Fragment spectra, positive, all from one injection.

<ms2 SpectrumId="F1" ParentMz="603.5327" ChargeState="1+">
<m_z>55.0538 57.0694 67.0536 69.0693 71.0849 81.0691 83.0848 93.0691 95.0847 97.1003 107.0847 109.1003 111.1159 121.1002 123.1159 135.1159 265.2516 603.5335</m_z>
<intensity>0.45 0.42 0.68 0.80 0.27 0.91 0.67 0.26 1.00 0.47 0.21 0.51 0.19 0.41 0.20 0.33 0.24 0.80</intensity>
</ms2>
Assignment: Ion formula C39H71O4+; adduct and structure open. Class: Glycerolipids. Retention time: 1048 s.
Peak formulas, by exact mass: 603.5335 precursor; 265.2516 C18H33O+; 135.1159 C10H15+; 123.1159 C9H15+; 121.1002 C9H13+; 111.1159 C8H15+; 109.1003 C8H13+; 107.0847 C8H11+; 97.1003 C7H13+; 95.0847 C7H11+; 93.0691 C7H9+; 83.0848 C6H11+; 81.0691 C6H9+; 71.0849 C5H11+; 69.0693 C5H9+; 67.0536 C5H7+; 57.0694 C4H9+; 55.0538 C4H7+

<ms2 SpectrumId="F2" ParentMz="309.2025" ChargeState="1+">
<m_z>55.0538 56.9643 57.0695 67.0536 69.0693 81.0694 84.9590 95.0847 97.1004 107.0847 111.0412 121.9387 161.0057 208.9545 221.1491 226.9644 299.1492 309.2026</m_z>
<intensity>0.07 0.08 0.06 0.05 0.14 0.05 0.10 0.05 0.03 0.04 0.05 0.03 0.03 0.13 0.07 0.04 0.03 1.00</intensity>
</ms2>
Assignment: Ion C16H30NaO4+, likely [M+Na]+ of C16H30O4; structure open. Retention time: 1049 s.
Peak formulas, by exact mass: 309.2026 precursor; 221.1491 C12H22NaO2+; 111.0412 C4H8NaO2+; 107.0847 C8H11+; 97.1004 C7H13+; 95.0847 C7H11+; 81.0694 C6H9+; 69.0693 C5H9+; 67.0536 C5H7+; 57.0695 C4H9+; 55.0538 C4H7+
Chance of each structure for C16H30O4 [M+Na]+: 2,2,4-Trimethyl-1,3-pentadienol diisobutyrate, CC(C)C(=O)OCC(C)(C)C(OC(=O)C(C)C)C(C)C, p=30%; (3-butanoyloxy-2,2,4-trimethylpentyl) butanoate, CCCC(=O)OCC(C)(C)C(OC(=O)CCC)C(C)C, p=12%; 2,4,4-trimethylpentane-1,3-diyl bis(2-methylpropanoate), CC(C)C(=O)OCC(C)C(OC(=O)C(C)C)C(C)(C)C, p=9%; [2,2,4-trimethyl-3-(2-methylpropanoyloxy)pentyl] butanoate, CCCC(=O)OCC(C)(C)C(OC(=O)C(C)C)C(C)C, p=4%; CC(C)C(=O)OC(C)C(C)C(OC(=O)C(C)C)C(C)C, p=3%; other, p=42%

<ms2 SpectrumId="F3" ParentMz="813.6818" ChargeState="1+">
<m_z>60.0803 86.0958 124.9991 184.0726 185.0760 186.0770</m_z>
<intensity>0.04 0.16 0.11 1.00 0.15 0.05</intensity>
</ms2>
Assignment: sphingomyelin; SM 42:2;O2; C47H93N2O6P; [M+H]+. Retention time: 1049 s.
Peak formulas, by exact mass: 184.0726 C5H15NO4P+; 124.9991 C2H6O4P+; 86.0958 C5H12N+

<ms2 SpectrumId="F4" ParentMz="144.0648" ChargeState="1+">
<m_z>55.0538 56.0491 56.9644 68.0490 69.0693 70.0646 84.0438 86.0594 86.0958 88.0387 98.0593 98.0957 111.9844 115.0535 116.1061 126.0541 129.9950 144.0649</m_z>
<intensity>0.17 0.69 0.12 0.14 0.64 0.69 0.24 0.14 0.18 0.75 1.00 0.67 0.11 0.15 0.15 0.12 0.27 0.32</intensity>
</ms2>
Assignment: Ion formula C6H10NO3+; adduct and structure open. Retention time: 1049 s.
Peak formulas, by exact mass: 144.0649 precursor; 126.0541 C6H8NO2+; 98.0593 C5H8NO+; 88.0387 C3H6NO2+; 86.0594 C4H8NO+; 84.0438 C4H6NO+; 70.0646 C4H8N+; 69.0693 C5H9+; 68.0490 C4H6N+; 56.0491 C3H6N+; 55.0538 C4H7+

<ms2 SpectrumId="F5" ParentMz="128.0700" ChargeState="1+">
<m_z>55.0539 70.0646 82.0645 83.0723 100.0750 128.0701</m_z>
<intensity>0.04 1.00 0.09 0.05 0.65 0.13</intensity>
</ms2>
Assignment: Ion formula C6H10NO2+; adduct and structure open. Retention time: 1049 s.
Peak formulas, by exact mass: 128.0701 precursor; 100.0750 C5H10NO+; 82.0645 C5H8N+; 70.0646 C4H8N+

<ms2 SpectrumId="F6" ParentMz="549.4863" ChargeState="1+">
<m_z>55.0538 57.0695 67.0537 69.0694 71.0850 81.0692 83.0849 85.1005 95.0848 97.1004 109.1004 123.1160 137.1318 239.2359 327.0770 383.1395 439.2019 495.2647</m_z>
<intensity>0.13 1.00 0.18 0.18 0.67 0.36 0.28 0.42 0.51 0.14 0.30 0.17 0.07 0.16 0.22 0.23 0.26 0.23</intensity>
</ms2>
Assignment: Ion formula C35H65O4+; adduct and structure open. Retention time: 1050 s.
Peak formulas, by exact mass: 239.2359 C16H31O+; 137.1318 C10H17+; 123.1160 C9H15+; 109.1004 C8H13+; 97.1004 C7H13+; 95.0848 C7H11+; 85.1005 C6H13+; 83.0849 C6H11+; 81.0692 C6H9+; 71.0850 C5H11+; 69.0694 C5H9+; 67.0537 C5H7+; 57.0695 C4H9+; 55.0538 C4H7+

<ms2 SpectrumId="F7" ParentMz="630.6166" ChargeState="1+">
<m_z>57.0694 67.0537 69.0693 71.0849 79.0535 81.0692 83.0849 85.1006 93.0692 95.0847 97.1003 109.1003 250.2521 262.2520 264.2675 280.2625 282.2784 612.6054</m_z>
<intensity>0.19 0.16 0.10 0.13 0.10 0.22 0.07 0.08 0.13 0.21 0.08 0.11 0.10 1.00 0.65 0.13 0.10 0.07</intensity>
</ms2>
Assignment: Lipid: Cer 42:2;O2 (C42H81NO3, [M+H-H2O]+). Retention time: 1050 s.
Peak formulas, by exact mass: 612.6054 C42H78NO+; 280.2625 C18H34NO+; 264.2675 C18H34N+; 262.2520 C18H32N+; 250.2521 C17H32N+; 109.1003 C8H13+; 97.1003 C7H13+; 95.0847 C7H11+; 93.0692 C7H9+; 85.1006 C6H13+; 83.0849 C6H11+; 81.0692 C6H9+; 79.0535 C6H7+; 71.0849 C5H11+; 69.0693 C5H9+; 67.0537 C5H7+; 57.0694 C4H9+

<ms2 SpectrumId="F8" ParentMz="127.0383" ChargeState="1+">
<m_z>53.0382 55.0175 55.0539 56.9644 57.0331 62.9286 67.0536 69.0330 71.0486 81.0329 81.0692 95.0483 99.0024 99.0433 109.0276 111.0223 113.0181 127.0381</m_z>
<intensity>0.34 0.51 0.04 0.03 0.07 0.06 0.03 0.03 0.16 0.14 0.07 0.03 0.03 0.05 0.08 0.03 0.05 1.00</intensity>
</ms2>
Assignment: Ion formula C6H7O3+; adduct and structure open. Retention time: 1050 s.
Peak formulas, by exact mass: 127.0381 precursor; 109.0276 C6H5O2+; 99.0433 C5H7O2+; 81.0329 C5H5O+; 71.0486 C4H7O+; 69.0330 C4H5O+; 57.0331 C3H5O+; 55.0539 C4H7+; 55.0175 C3H3O+; 53.0382 C4H5+

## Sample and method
Instrument: Orbitrap Fusion Lumos
Study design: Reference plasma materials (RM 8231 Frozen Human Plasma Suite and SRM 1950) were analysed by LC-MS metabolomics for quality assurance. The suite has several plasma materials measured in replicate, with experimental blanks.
Method: C18 HSS T3, positive mode
Run type: blank
Data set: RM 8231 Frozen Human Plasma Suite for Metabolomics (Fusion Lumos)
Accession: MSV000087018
